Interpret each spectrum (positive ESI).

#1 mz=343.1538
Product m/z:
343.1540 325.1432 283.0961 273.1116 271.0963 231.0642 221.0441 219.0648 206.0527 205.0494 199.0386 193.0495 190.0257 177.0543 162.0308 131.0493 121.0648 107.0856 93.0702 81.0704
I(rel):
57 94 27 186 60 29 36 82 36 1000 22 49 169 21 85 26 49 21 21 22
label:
[C20H23O5+ (precursor)] [C20H21O4+ (H2O lost)] - [C16H17O4+ (C4H6O lost)] [C16H15O4+ (C4H8O lost)] - - [C12H11O4+] - [C11H9O4+] - [C10H9O4+] [C10H6O4+•] - - - [C8H9O+] - - -
Call: Ion formula C20H23O5+; adduct and structure open. Confidence 1.00. Collision energy 27.5.

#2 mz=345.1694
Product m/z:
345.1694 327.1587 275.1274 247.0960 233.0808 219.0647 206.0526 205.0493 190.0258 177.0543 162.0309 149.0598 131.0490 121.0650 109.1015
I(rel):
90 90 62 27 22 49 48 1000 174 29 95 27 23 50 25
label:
[C20H25O5+ (precursor)] [C20H23O4+ (H2O lost)] [C16H19O4+ (C4H6O lost)] - - [C12H11O4+] - [C11H9O4+] [C10H6O4+•] - - - - [C8H9O+] -
Call: Ion formula C20H25O5+; adduct and structure open. Likely class: Coumarins and derivatives. Confidence 1.00. Collision energy 27.5.

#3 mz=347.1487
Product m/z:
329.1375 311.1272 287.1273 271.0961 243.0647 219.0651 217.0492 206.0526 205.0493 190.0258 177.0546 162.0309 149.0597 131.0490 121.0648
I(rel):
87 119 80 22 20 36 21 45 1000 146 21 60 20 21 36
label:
[C19H21O5+ (H2O lost)] [C19H19O4+ (2 H2O lost)] [C17H19O4+ (C2H4O2 lost)] - - - - - [C11H9O4+] [C10H6O4+•] - - - - -
Call: C19H23O6+; most likely C19H22O6 as [M+H]+. No structure assigned. Confidence 0.93. Collision energy 27.5.

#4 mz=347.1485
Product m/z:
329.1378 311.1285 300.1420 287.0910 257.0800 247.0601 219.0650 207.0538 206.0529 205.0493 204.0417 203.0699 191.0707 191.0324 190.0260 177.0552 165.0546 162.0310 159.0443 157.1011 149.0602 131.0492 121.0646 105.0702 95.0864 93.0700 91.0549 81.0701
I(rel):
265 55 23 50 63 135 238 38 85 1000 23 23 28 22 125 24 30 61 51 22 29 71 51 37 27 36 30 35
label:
[C19H21O5+ (H2O lost)] [C19H19O4+ (2 H2O lost)] - [C16H15O5+ (C3H8O lost)] [C15H13O4+ (C4H10O2 lost)] [C13H11O5+] [C12H11O4+] - - [C11H9O4+] - - - - [C10H6O4+•] - - - [C10H7O2+] - - [C9H7O+] [C8H9O+] - - - - -
Call: Ion formula C19H23O6+; adduct and structure open. Confidence 0.99. Collision energy 27.5.

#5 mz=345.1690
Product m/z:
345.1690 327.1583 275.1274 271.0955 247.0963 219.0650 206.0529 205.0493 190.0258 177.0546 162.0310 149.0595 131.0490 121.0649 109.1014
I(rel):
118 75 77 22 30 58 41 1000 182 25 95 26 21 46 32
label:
[C20H25O5+ (precursor)] [C20H23O4+ (H2O lost)] [C16H19O4+ (C4H6O lost)] - - [C12H11O4+] - [C11H9O4+] [C10H6O4+•] - - - - [C8H9O+] -
Call: Ion formula C20H25O5+; adduct and structure open. Likely class: Coumarins and derivatives. Confidence 1.00. Collision energy 27.5.

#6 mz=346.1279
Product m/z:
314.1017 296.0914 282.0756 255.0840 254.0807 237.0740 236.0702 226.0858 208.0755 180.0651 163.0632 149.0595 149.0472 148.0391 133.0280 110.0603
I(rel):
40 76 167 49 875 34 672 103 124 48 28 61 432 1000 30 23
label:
[C17H16NO5+ (CH4O lost)] [C17H14NO4+ (CH6O2 lost)] [C16H12NO4+ (C2H8O2 lost)] - [C15H12NO3+ (C3H8O3 lost)] - [C15H10NO2+] [C14H12NO2+] [C14H10NO+] [C9H10NO3+] - [C9H9O2+] [C8H7NO2+•] [C8H6NO2+] - -
Call: Tentative composition C18H20NO6+. Confidence 0.80. Collision energy 27.5.

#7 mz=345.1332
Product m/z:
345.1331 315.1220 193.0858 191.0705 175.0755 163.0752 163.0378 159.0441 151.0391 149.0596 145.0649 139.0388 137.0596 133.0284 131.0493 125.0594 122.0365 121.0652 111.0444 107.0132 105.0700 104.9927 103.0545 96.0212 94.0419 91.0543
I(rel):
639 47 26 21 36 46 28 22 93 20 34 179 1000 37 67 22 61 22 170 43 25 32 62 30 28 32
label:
[C19H21O6+ (precursor)] [C18H19O5+ (CH2O lost)] - - - [C10H11O2+] - - [C8H7O3+] - - [C7H7O3+] [C8H9O2+] - [C9H7O+] - - - [C6H7O2+] - - - [C8H7+] - - -
Call: C19H21O6+; most likely C19H20O6 as [M+H]+. No structure assigned. Confidence 0.84. Collision energy 27.5.

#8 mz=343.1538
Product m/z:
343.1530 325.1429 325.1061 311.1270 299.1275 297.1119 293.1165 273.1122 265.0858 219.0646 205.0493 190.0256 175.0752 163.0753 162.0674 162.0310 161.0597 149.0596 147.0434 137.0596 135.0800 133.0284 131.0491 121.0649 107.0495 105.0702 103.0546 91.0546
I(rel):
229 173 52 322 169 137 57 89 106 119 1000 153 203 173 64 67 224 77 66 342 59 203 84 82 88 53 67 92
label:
[C20H23O5+ (precursor)] [C20H21O4+ (H2O lost)] - [C19H19O4+ (CH4O lost)] [C18H19O4+ (C2H4O lost)] [C18H17O4+ (C2H6O lost)] [C19H17O3+ (CH6O2 lost)] [C16H17O4+ (C4H6O lost)] [C17H13O3+ (C3H10O2 lost)] [C12H11O4+] [C11H9O4+] [C10H6O4+•] [C11H11O2+] [C10H11O2+] - - [C10H9O2+] [C9H9O2+] [C9H7O2+] [C8H9O2+] [C9H11O+] [C8H5O2+] [C9H7O+] [C8H9O+] [C7H7O+] [C8H9+] [C8H7+] [C7H7+]
Call: Ion formula C20H23O5+; adduct and structure open. Confidence 1.00. Collision energy 27.5.

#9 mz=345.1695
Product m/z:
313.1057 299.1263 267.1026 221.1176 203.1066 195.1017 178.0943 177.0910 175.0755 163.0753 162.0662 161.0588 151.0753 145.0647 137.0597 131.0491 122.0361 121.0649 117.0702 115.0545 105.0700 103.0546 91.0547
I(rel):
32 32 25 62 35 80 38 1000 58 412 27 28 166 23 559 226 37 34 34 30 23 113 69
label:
- - - [C13H17O3+] - [C11H15O3+] - [C11H13O2+] [C11H11O2+] [C10H11O2+] - - [C9H11O2+] - [C8H9O2+] [C9H7O+] - - - - - [C8H7+] [C7H7+]
Call: C20H25O5+; most likely C20H24O5 as [M+H]+. No structure assigned. Confidence 0.92. Collision energy 27.5.

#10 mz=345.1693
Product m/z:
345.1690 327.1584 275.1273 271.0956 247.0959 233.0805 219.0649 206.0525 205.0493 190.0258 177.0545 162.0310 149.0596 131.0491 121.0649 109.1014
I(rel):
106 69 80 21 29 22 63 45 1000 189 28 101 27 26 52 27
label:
[C20H25O5+ (precursor)] [C20H23O4+ (H2O lost)] [C16H19O4+ (C4H6O lost)] - - - [C12H11O4+] - [C11H9O4+] [C10H6O4+•] - [C9H6O3+•] - - [C8H9O+] -
Call: Ion formula C20H25O5+; adduct and structure open. Likely class: Coumarins and derivatives. Confidence 1.00. Collision energy 27.5.

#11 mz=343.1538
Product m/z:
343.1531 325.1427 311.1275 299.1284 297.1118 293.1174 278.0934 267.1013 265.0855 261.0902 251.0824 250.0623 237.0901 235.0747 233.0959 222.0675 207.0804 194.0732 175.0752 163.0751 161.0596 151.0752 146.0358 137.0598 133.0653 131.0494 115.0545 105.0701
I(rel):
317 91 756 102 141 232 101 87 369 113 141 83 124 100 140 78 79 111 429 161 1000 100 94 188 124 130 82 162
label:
[C20H23O5+ (precursor)] [C20H21O4+ (H2O lost)] [C19H19O4+ (CH4O lost)] [C18H19O4+ (C2H4O lost)] [C18H17O4+ (C2H6O lost)] [C19H17O3+ (CH6O2 lost)] [C18H14O3+•] [C17H15O3+ (C3H8O2 lost)] [C17H13O3+ (C3H10O2 lost)] [C18H13O2+ (C2H10O3 lost)] - - - - [C17H13O+] - [C15H11O+] [C14H10O+•] [C11H11O2+] [C10H11O2+] [C10H9O2+] [C9H11O2+] - [C8H9O2+] [C9H9O+] [C9H7O+] [C9H7+] [C8H9+]
Call: Ion formula C20H23O5+; adduct and structure open. Confidence 1.00. Collision energy 27.5.

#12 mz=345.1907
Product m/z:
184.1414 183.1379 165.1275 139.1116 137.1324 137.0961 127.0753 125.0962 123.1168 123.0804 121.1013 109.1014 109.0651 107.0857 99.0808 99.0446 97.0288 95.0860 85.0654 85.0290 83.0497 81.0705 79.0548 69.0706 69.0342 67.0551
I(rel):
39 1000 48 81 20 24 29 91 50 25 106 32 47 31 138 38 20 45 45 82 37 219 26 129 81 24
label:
- [C11H19O2+] [C11H17O+] - - [C9H13O+] - - [C9H15+] [C8H11O+] [C9H13+] [C8H13+] [C7H9O+] [C8H11+] - - [C5H5O2+] [C7H11+] [C5H9O+] [C4H5O2+] [C5H7O+] [C6H9+] [C6H7+] [C5H9+] [C4H5O+] [C5H7+]
Call: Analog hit: Megastigm-5-en-4-one 9-glucoside | CC1=C(CCC(C)OC2OC(CO)C(O)C(O)C2O)C(C)(C)CCC1=O | [M+H]+ | delta -28.0313 | -C2H4. Formula C17H28O7, [M+H]+. Treat the relationship as a lead only. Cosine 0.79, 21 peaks. Collision energy 27.5.

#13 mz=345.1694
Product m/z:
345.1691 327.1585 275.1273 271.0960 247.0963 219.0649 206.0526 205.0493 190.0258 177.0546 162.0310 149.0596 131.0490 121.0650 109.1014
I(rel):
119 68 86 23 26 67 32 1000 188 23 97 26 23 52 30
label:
[C20H25O5+ (precursor)] [C20H23O4+ (H2O lost)] [C16H19O4+ (C4H6O lost)] - - [C12H11O4+] - [C11H9O4+] [C10H6O4+•] - - - - [C8H9O+] -
Call: Ion formula C20H25O5+; adduct and structure open. Likely class: Coumarins and derivatives. Confidence 1.00. Collision energy 27.5.

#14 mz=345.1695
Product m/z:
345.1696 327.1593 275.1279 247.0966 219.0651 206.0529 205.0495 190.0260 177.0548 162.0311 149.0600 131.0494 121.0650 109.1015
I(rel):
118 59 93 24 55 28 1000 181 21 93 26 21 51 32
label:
[C20H25O5+ (precursor)] [C20H23O4+ (H2O lost)] [C16H19O4+ (C4H6O lost)] - [C12H11O4+] - [C11H9O4+] [C10H6O4+•] - - - - [C8H9O+] -
Call: Ion formula C20H25O5+; adduct and structure open. Likely class: Coumarins and derivatives. Confidence 1.00. Collision energy 27.5.

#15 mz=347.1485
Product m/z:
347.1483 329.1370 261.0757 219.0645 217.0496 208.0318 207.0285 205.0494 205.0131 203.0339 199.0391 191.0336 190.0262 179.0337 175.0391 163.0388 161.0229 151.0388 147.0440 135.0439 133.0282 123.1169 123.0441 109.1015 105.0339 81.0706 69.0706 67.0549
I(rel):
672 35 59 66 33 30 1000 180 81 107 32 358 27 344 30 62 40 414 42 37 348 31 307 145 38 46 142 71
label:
[C19H23O6+ (precursor)] - [C14H13O5+ (C5H10O lost)] [C12H11O4+] - - [C10H7O5+] [C11H9O4+] - [C11H7O4+] - [C10H7O4+] - [C9H7O4+] - [C9H7O3+] [C9H5O3+] [C8H7O3+] [C9H7O2+] - [C8H5O2+] - [C7H7O2+] [C8H13+] - [C6H9+] [C5H9+] [C5H7+]
Call: Ion formula C19H23O6+; adduct and structure open. Confidence 0.97. Collision energy 27.5.

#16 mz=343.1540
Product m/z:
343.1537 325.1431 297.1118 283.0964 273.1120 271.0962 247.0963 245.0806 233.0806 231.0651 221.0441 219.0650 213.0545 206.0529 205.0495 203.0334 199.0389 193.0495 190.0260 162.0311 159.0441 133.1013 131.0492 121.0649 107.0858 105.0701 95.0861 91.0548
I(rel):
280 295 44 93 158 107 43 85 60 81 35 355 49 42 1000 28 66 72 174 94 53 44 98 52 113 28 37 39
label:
[C20H23O5+ (precursor)] [C20H21O4+ (H2O lost)] [C18H17O4+ (C2H6O lost)] [C17H15O4+ (C3H8O lost)] [C16H17O4+ (C4H6O lost)] [C16H15O4+ (C4H8O lost)] [C14H15O4+ (C6H8O lost)] [C14H13O4+ (C6H10O lost)] [C13H13O4+] [C13H11O4+] - [C12H11O4+] [C13H9O3+] - [C11H9O4+] - [C12H7O3+] [C10H9O4+] [C10H6O4+•] - [C10H7O2+] [C10H13+] [C9H7O+] [C8H9O+] [C8H11+] - - -
Call: Ion formula C20H23O5+; adduct and structure open. Confidence 1.00. Collision energy 27.5.

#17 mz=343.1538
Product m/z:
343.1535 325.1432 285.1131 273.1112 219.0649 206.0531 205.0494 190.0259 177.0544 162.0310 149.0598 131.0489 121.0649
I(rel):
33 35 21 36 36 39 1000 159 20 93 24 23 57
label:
[C20H23O5+ (precursor)] - - - - - [C11H9O4+] [C10H6O4+•] - - - - [C8H9O+]
Call: Ion formula C20H23O5+; adduct and structure open. Confidence 1.00. Collision energy 27.5.

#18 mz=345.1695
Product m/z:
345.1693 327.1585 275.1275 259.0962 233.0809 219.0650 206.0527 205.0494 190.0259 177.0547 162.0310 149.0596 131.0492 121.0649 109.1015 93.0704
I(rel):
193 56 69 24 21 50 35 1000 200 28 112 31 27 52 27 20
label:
[C20H25O5+ (precursor)] [C20H23O4+ (H2O lost)] [C16H19O4+ (C4H6O lost)] - - [C12H11O4+] - [C11H9O4+] [C10H6O4+•] - [C9H6O3+•] - - [C8H9O+] - -
Call: Ion formula C20H25O5+; adduct and structure open. Likely class: Coumarins and derivatives. Confidence 1.00. Collision energy 27.5.

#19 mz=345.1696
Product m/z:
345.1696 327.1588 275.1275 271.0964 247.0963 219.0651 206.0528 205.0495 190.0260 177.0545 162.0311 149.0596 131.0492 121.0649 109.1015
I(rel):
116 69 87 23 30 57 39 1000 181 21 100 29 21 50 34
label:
[C20H25O5+ (precursor)] [C20H23O4+ (H2O lost)] [C16H19O4+ (C4H6O lost)] - - [C12H11O4+] - [C11H9O4+] [C10H6O4+•] - [C9H6O3+•] - - [C8H9O+] -
Call: Ion formula C20H25O5+; adduct and structure open. Likely class: Coumarins and derivatives. Confidence 1.00. Collision energy 27.5.

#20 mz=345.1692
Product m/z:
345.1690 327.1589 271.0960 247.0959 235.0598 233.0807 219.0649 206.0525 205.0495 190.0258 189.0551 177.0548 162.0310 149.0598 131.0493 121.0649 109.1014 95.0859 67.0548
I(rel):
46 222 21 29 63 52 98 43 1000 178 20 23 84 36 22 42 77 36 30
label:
[C20H25O5+ (precursor)] [C20H23O4+ (H2O lost)] - - [C12H11O5+] [C13H13O4+] [C12H11O4+] - [C11H9O4+] [C10H6O4+•] - - - - - [C8H9O+] [C8H13+] - -
Call: Ion formula C20H25O5+; adduct and structure open. Likely class: Coumarins and derivatives. Confidence 1.00. Collision energy 27.5.

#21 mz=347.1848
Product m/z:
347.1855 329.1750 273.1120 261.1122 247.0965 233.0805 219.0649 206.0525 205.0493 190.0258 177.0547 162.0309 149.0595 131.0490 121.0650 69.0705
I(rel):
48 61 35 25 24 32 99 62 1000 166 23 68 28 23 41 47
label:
[C20H27O5+ (precursor)] [C20H25O4+ (H2O lost)] - - - - [C12H11O4+] - [C11H9O4+] [C10H6O4+•] - - - - [C8H9O+] [C5H9+]
Call: Ion formula C20H27O5+; adduct and structure open. Confidence 1.00. Collision energy 27.5.

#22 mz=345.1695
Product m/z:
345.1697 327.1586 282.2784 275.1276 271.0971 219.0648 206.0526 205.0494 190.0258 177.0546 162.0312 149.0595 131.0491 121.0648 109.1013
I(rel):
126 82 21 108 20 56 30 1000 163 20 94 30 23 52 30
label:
[C20H25O5+ (precursor)] [C20H23O4+ (H2O lost)] - [C16H19O4+ (C4H6O lost)] - [C12H11O4+] - [C11H9O4+] [C10H6O4+•] - - - - [C8H9O+] -
Call: Ion formula C20H25O5+; adduct and structure open. Likely class: Coumarins and derivatives. Confidence 1.00. Collision energy 27.5.

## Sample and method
Source given for the study: Clematis chinensis
Acquired on: Q Exactive
Dataset: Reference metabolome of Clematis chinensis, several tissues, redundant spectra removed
